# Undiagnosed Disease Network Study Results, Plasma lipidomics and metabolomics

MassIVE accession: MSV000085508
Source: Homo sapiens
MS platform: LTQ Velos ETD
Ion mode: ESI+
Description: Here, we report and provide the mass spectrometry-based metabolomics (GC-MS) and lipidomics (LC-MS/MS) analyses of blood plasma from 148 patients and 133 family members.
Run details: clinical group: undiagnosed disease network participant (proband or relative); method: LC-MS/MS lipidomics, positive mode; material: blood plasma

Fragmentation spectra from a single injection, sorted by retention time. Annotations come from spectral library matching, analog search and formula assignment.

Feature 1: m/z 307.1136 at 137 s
102.055	4
114.055	5	C5H8NO2+ (loss of C6H11NO6)
128.071	4
132.066	26	C5H10NO3+ (loss of C6H9NO5)
146.081	16	C6H12NO3+ (loss of C5H7NO5)
160.061	93	C6H10NO4+ (loss of C5H9NO4)
174.076	100	C7H12NO4+ (loss of C4H7NO4)
181.026	3
261.109	5	C10H17N2O6+ (loss of CH2O2)
307.114	14	C11H19N2O8+ precursor
-> Ion C11H19N2O8+, likely [M+H]+ of C11H18N2O8; structure open. Likely class: Carboxylic acids and derivatives.
Ranked candidates for C11H18N2O8 [M+H]+: CC(C(=O)O)N(CCN(CC(=O)O)CC(=O)O)CC(=O)O 0.14 | COC(=O)CN(CCN(CC(=O)O)CC(=O)O)CC(=O)O (in silico) 0.04 | CC(CN(CC(=O)O)CC(=O)O)N(CC(=O)O)CC(=O)O 0.03 | other 0.79

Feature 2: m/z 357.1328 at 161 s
99.044	2	C5H7O2+
124.076	4
126.055	2
127.039	20	C6H7O3+
128.954	3
167.070	11	C9H11O3+ (loss of C3H14N2O5S)
184.097	44	C9H14NO3+ (loss of C3H11NO5S)
185.081	25	C9H13O4+ (loss of C3H12N2O4S)
188.985	6
206.012	7
224.023	18	C6H10NO6S+ (loss of C6H15NO2)
225.052	2
264.054	100	C9H14NO6S+ (loss of C3H11NO2)
274.910	3
282.064	8	C9H16NO7S+ (loss of C3H9NO)
301.021	6
322.094	4	C12H20NO7S+ (loss of H2O + NH3)
-> Putatively topiramate (C12H21NO8S, [M+NH4]+): CC1(C)OC2COC3(COS(N)(=O)=O)OC(C)(C)OC3C2O1 Isomers are not excluded.

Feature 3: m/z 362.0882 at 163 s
113.060	5	C6H9O2+
127.039	1
185.081	3	C9H13O4+ (loss of C3H8NNaO4S)
207.063	29	C9H12NaO4+ (loss of C3H9NO4S)
265.105	58	C12H18NaO5+ (loss of H3NO3S)
282.131	3	C12H21NNaO5+ (loss of SO3)
362.088	100	C12H21NNaO8S+ precursor
-> [M+Na]+ of topiramate (C12H21NO8S); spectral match. CC1(C)OC2COC3(COS(N)(=O)=O)OC(C)(C)OC3C2O1 Isomers are not excluded.

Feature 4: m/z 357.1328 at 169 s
99.044	2	C5H7O2+
126.055	2
127.039	23	C6H7O3+
167.070	10	C9H11O3+ (loss of C3H14N2O5S)
184.097	42	C9H14NO3+ (loss of C3H11NO5S)
185.081	22	C9H13O4+ (loss of C3H12N2O4S)
188.985	3
206.012	7
224.023	18	C6H10NO6S+ (loss of C6H15NO2)
264.054	100	C9H14NO6S+ (loss of C3H11NO2)
282.065	7	C9H16NO7S+ (loss of C3H9NO)
322.094	3
-> Level 2: topiramate | C12H21NO8S | [M+NH4]+ | O1C(C)(C)OC2C3OC(C)(C)OC3COC12COS(N)(=O)=O No standard was run, so an isomer is possible.

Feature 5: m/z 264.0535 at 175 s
95.049	27	C6H7O+ (loss of C3H7NO5S)
97.028	2	C5H5O2+ (loss of C4H9NO4S)
98.060	2	C5H8NO+ (loss of C4H6O5S)
99.044	2	C5H7O2+ (loss of C4H7NO4S)
107.049	5	C7H7O+ (loss of C2H7NO5S)
109.028	2	C6H5O2+ (loss of C3H9NO4S)
121.065	3	C8H9O+ (loss of CH5NO5S)
124.076	16	C7H10NO+ (loss of C2H4O5S)
125.060	4	C7H9O2+ (loss of C2H5NO4S)
126.055	9	C6H8NO2+ (loss of C3H6O4S)
127.039	2	C6H7O3+ (loss of C3H7NO3S)
137.059	3	C8H9O2+ (loss of CH5NO4S)
149.060	7
164.001	2	C4H6NO4S+ (loss of C5H8O2)
166.086	3	C9H12NO2+ (loss of H2O4S)
167.070	16	C9H11O3+ (loss of H3NO3S)
176.001	2	C5H6NO4S+ (loss of C4H8O2)
184.097	27	C9H14NO3+ (loss of SO3)
204.033	12	C7H10NO4S+ (loss of C2H4O2)
206.012	9	C6H8NO5S+ (loss of C3H6O)
246.043	10	C9H12NO5S+ (loss of H2O)
264.054	100	C9H14NO6S+ precursor
-> Best formula C9H13NO6S as [M+H]+; not identified further.

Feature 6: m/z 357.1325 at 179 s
124.076	3
126.056	3
127.039	23	C6H7O3+
167.071	8	C9H11O3+ (loss of C3H14N2O5S)
184.097	41	C9H14NO3+ (loss of C3H11NO5S)
185.081	21	C9H13O4+ (loss of C3H12N2O4S)
188.986	4
206.012	6
224.023	15	C6H10NO6S+ (loss of C6H15NO2)
264.054	100	C9H14NO6S+ (loss of C3H11NO2)
267.969	4
282.064	9	C9H16NO7S+ (loss of C3H9NO)
316.858	12
326.854	6
-> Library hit: topiramate; C12H21NO8S; [M+NH4]+; CC1(C)OC2COC3(COS(N)(=O)=O)OC(C)(C)OC3C2O1. Isomers are not excluded.

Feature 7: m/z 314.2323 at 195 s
135.117	1	C10H15+ (loss of C7H17NO4)
144.102	3	C7H14NO2+ (loss of C10H18O2)
153.127	3	C10H17O+ (loss of C7H15NO3)
182.063	1
229.925	1
239.919	1
255.159	23	C14H23O4+ (loss of C3H9N)
255.890	2
271.167	1
272.153	1
272.166	1
296.150	1
314.233	100	C17H32NO4+ precursor
-> Composition C17H32NO4+; not identified further.

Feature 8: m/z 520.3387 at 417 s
104.107	45	C5H14NO+
184.073	100	C5H15NO4P+
258.110	3
337.274	3
502.329	10	C26H49NO6P+ (loss of H2O)
520.340	23	C26H51NO7P+ precursor
-> [M+H]+ of LPC 18:2, C26H50NO7P (rule-based lipid annotation).

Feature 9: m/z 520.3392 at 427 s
104.107	40	C5H14NO+
184.073	100	C5H15NO4P+
258.110	2
337.274	2
502.330	10	C26H49NO6P+ (loss of H2O)
520.340	21	C26H51NO7P+ precursor
-> lysophosphatidylcholine; LPC 18:2; C26H50NO7P; [M+H]+.

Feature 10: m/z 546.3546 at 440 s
104.107	45	C5H14NO+
184.073	100	C5H15NO4P+
258.110	3
363.289	2
528.346	10	C28H51NO6P+ (loss of H2O)
546.356	21	C28H53NO7P+ precursor
-> lysophosphatidylcholine; LPC 20:3; C28H52NO7P; [M+H]+. Double-bond position and branching are not determined.

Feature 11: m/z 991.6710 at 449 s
104.107	56	C5H14NO+
105.110	3
125.000	3
184.073	100	C5H15NO4P+
185.077	5
258.110	3
313.274	3
478.330	18
479.333	5
496.341	97
497.343	30
-> Composition C48H101N2O14P2+; not identified further. Likely class: Glycerophospholipids.

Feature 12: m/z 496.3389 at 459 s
104.107	47	C5H14NO+
184.073	100	C5H15NO4P+
258.110	3
313.273	3
478.329	11	C24H49NO6P+ (loss of H2O)
496.340	30	C24H51NO7P+ precursor
-> [M+H]+ of LPC 16:0, C24H50NO7P (rule-based lipid annotation).

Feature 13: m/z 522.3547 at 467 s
104.107	46	C5H14NO+
184.073	100	C5H15NO4P+
258.110	3
339.290	3
504.345	11	C26H51NO6P+ (loss of H2O)
522.356	27	C26H53NO7P+ precursor
-> lysophosphatidylcholine; LPC 18:1; C26H52NO7P; [M+H]+.

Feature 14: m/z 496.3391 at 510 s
104.107	41	C5H14NO+
184.073	100	C5H15NO4P+
258.110	2
313.274	3
478.330	10	C24H49NO6P+ (loss of H2O)
496.340	26	C24H51NO7P+ precursor
-> [M+H]+ of LPC 16:0, C24H50NO7P (rule-based lipid annotation).

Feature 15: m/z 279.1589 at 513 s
95.085	7	C7H11+ (loss of C9H12O4)
109.101	4	C8H13+ (loss of C8H10O4)
123.117	4	C9H15+ (loss of C7H8O4)
137.133	5	C10H17+ (loss of C6H6O4)
149.023	100	C8H5O3+ (loss of C8H18O)
173.133	2
209.154	2
261.223	2
279.155	3
-> Level 3: C16H22O4 | [M+H]+ | Dibutyl phthalate or isomer | CCCCOC(=O)c1ccccc1C(=O)OCCCC

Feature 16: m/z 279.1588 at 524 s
95.085	6	C7H11+ (loss of C9H12O4)
109.101	4	C8H13+ (loss of C8H10O4)
123.117	3	C9H15+ (loss of C7H8O4)
137.133	3	C10H17+ (loss of C6H6O4)
149.023	100	C8H5O3+ (loss of C8H18O)
261.219	4
279.157	3	C16H23O4+ precursor
-> Level 3: C16H22O4 | [M+H]+ | Dibutyl phthalate or isomer | CCCCOC(=O)c1ccccc1C(=O)OCCCC

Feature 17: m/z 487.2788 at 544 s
146.982	22	C2H5NaO4P+
176.993	1
341.305	15	C21H41O3+ (loss of C2H4NaO4P)
363.287	1
443.253	3	C21H41NaO6P+ (loss of C2H4O)
487.280	100	C23H45NaO7P+ precursor
-> Ion C23H45NaO7P+, likely [M+Na]+ of C23H45O7P; structure open.
Ranked candidates for C23H45O7P [M+Na]+: CCCCCCCCCCCCCCCCCC(=O)OCC(O)COP1(=O)OCCO1 (in silico) 0.19 | other 0.81

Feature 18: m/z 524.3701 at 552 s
104.107	47	C5H14NO+
184.073	100	C5H15NO4P+
258.110	3
341.305	4
506.360	12	C26H53NO6P+ (loss of H2O)
524.371	30	C26H55NO7P+ precursor
-> Lipid: LPC 18:0 (C26H54NO7P, [M+H]+).

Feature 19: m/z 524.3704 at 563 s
104.107	43	C5H14NO+
184.073	100	C5H15NO4P+
258.110	3
341.305	3
506.361	11	C26H53NO6P+ (loss of H2O)
524.371	28	C26H55NO7P+ precursor
-> [M+H]+ of LPC 18:0, C26H54NO7P (rule-based lipid annotation). Branching and the place of the chain on the backbone are not determined.

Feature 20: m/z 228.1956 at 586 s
93.070	9	C7H9+ (loss of C6H17NO2)
95.085	84	C7H11+ (loss of C6H15NO2)
97.065	6	C6H9O+ (loss of C7H17NO)
97.101	25	C7H13+ (loss of C6H13NO2)
109.101	72	C8H13+ (loss of C5H13NO2)
111.080	10	C7H11O+ (loss of C6H15NO)
119.086	16	C9H11+ (loss of C4H15NO2)
123.117	12	C9H15+ (loss of C4H11NO2)
133.101	20	C10H13+ (loss of C3H13NO2)
135.117	8	C10H15+ (loss of C3H11NO2)
137.096	12
147.117	13	C11H15+ (loss of C2H11NO2)
149.133	9	C11H17+ (loss of C2H9NO2)
151.112	7	C10H15O+ (loss of C3H11NO)
151.148	16	C11H19+ (loss of C2H7NO2)
165.164	6	C12H21+ (loss of CH5NO2)
175.148	100	C13H19+ (loss of 2 H2O + NH3)
186.059	7
193.159	47	C13H21O+ (loss of H2O + NH3)
210.186	88	C13H24NO+ (loss of H2O)
211.170	20	C13H23O2+ (loss of NH3)
228.196	46	C13H26NO2+ precursor
-> Composition C13H26NO2+; not identified further.

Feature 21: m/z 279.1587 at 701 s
95.085	2
149.023	100	C8H5O3+ (loss of C8H18O)
-> Ion C16H23O4+, likely [M+H]+ of C16H22O4; structure open.
Ranked candidates for C16H22O4 [M+H]+: Dibutyl phthalate, CCCCOC(=O)c1ccccc1C(=O)OCCCC 0.30 | Octyl hydrogen phthalate, CCCCCCCCOC(=O)c1ccccc1C(=O)O 0.05 | Diisobutyl phthalate, CC(C)COC(=O)c1ccccc1C(=O)OCC(C)C 0.05 | other 0.60

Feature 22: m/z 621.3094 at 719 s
147.117	4
159.081	7	C11H11O+
193.042	6
213.164	7	C16H21+
215.143	21	C15H19O+
223.052	31	C11H12O3P+
231.078	2
241.063	4	C11H14O4P+
241.195	3
243.175	6	C17H23O+
271.206	38	C19H27O+
279.115	43	C15H20O3P+
297.126	4	C15H22O4P+
321.029	2
335.178	24	C19H28O3P+
377.092	5	C15H23O7P2+
397.061	5	C17H19O7P2+
433.155	23	C19H31O7P2+ (loss of C14H20)
453.123	39	C21H27O7P2+ (loss of C12H24)
509.186	89	C25H35O7P2+ (loss of C8H16)
565.249	11	C29H43O7P2+ (loss of C4H8)
621.311	100	C33H51O7P2+ precursor
-> Ion C33H51O7P2+, likely [M+H]+ of C33H50O7P2; structure open.
Ranked candidates for C33H50O7P2 [M+H]+: CC(C)(C)c1ccc(OP2OCC3(CO2)COP(=O)(Oc2ccc(C(C)(C)C)cc2C(C)(C)C)OC3)c(C(C)(C)C)c1 0.30 | CC(C)(C)c1ccc(OP2(=O)OCC3(CO2)COP(=O)(c2ccc(C(C)(C)C)cc2C(C)(C)C)OC3)c(C(C)(C)C)c1 (in silico) 0.04 | other 0.66

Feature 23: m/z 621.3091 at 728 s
147.117	3
159.080	6	C11H11O+
193.041	5
197.132	2
213.164	7	C16H21+
215.143	20	C15H19O+
223.052	30	C11H12O3P+
231.078	2
241.063	3
241.195	3
243.174	6	C17H23O+
271.206	38	C19H27O+
279.114	42	C15H20O3P+
297.125	4	C15H22O4P+
335.177	24	C19H28O3P+
377.092	4	C15H23O7P2+
397.060	5	C17H19O7P2+
433.154	23	C19H31O7P2+ (loss of C14H20)
453.123	38	C21H27O7P2+ (loss of C12H24)
509.185	89	C25H35O7P2+ (loss of C8H16)
565.249	11	C29H43O7P2+ (loss of C4H8)
621.310	100	C33H51O7P2+ precursor
-> Ion C33H51O7P2+, likely [M+H]+ of C33H50O7P2; structure open. Likely class: Benzene and substituted derivatives.
Ranked candidates for C33H50O7P2 [M+H]+: CC(C)(C)c1ccc(OP2OCC3(CO2)COP(=O)(Oc2ccc(C(C)(C)C)cc2C(C)(C)C)OC3)c(C(C)(C)C)c1 0.30 | CC(C)(C)c1ccc(OP2(=O)OCC3(CO2)COP(=O)(c2ccc(C(C)(C)C)cc2C(C)(C)C)OC3)c(C(C)(C)C)c1 (in silico) 0.04 | other 0.66

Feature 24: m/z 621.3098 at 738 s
147.117	3
159.081	6	C11H11O+
193.042	6
213.164	7	C16H21+
215.143	24	C15H19O+
223.052	31	C11H12O3P+
231.079	2
241.063	3
241.195	3	C18H25+
243.174	7	C17H23O+
271.206	37	C19H27O+
279.114	43	C15H20O3P+
297.125	4	C15H22O4P+
321.029	2
335.177	25	C19H28O3P+
377.091	5	C15H23O7P2+
397.060	6	C17H19O7P2+
433.154	24	C19H31O7P2+ (loss of C14H20)
453.123	39	C21H27O7P2+ (loss of C12H24)
509.186	87	C25H35O7P2+ (loss of C8H16)
565.248	10	C29H43O7P2+ (loss of C4H8)
621.310	100	C33H51O7P2+ precursor
-> Ion C33H51O7P2+, likely [M+H]+ of C33H50O7P2; structure open.
Ranked candidates for C33H50O7P2 [M+H]+: CC(C)(C)c1ccc(OP2OCC3(CO2)COP(=O)(Oc2ccc(C(C)(C)C)cc2C(C)(C)C)OC3)c(C(C)(C)C)c1 0.30 | CC(C)(C)c1ccc(OP2(=O)OCC3(CO2)COP(=O)(c2ccc(C(C)(C)C)cc2C(C)(C)C)OC3)c(C(C)(C)C)c1 (in silico) 0.04 | other 0.66

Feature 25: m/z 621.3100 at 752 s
147.117	3	C11H15+
159.081	6	C11H11O+
193.041	5
197.132	2
213.164	7	C16H21+
215.143	19	C15H19O+
223.052	26	C11H12O3P+
241.063	2
241.195	3
243.174	6	C17H23O+
271.206	37	C19H27O+
279.114	36	C15H20O3P+
297.125	3	C15H22O4P+
321.028	2
335.177	24	C19H28O3P+
377.092	4	C15H23O7P2+
397.061	4	C17H19O7P2+
433.154	23	C19H31O7P2+ (loss of C14H20)
453.123	29	C21H27O7P2+ (loss of C12H24)
509.186	67	C25H35O7P2+ (loss of C8H16)
565.249	9	C29H43O7P2+ (loss of C4H8)
621.310	100	C33H51O7P2+ precursor
-> Ion C33H51O7P2+, likely [M+H]+ of C33H50O7P2; structure open.
Ranked candidates for C33H50O7P2 [M+H]+: CC(C)(C)c1ccc(OP2OCC3(CO2)COP(=O)(Oc2ccc(C(C)(C)C)cc2C(C)(C)C)OC3)c(C(C)(C)C)c1 0.30 | CC(C)(C)c1ccc(OP2(=O)OCC3(CO2)COP(=O)(c2ccc(C(C)(C)C)cc2C(C)(C)C)OC3)c(C(C)(C)C)c1 (in silico) 0.04 | other 0.66
